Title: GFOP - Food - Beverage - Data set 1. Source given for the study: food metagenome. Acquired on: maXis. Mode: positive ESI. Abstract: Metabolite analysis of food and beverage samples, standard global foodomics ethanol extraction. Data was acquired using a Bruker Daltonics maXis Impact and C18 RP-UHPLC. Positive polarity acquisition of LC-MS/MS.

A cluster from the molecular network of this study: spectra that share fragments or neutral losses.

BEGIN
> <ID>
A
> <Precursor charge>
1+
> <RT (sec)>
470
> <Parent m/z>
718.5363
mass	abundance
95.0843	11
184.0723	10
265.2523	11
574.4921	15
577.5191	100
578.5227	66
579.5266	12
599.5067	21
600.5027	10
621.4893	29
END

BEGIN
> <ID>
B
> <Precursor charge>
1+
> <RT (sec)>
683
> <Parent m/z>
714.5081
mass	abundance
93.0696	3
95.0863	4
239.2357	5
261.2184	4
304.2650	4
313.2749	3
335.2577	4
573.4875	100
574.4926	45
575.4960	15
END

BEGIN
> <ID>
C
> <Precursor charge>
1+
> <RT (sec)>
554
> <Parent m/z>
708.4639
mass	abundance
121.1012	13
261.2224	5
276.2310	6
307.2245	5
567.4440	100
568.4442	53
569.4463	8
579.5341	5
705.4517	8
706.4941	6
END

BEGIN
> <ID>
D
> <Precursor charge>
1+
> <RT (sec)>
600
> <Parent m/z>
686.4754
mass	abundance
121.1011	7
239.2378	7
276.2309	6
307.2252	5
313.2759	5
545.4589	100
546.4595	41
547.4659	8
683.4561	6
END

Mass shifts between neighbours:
B = D +C2H4 (28.0327)
B = C +H6 (6.0441)
A = B +H4 (4.0283)

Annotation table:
B: Fragments are those of a phosphatidylethanolamine. Mass fits PE 34:3, C39H72NO8P, as [M+H]+.
D: Main product ions: 545.4589 C35H61O4+, 239.2378 C16H31O+. Fragments are those of a phosphatidylethanolamine. Mass fits PE 32:3, C37H68NO8P, as [M+H]+.
C: [M+H]+ of PE 34:6, C39H66NO8P (rule-based lipid annotation).
A: Ion formula C39H77NO8P+; adduct and structure open. Likely class: Glycerophospholipids.
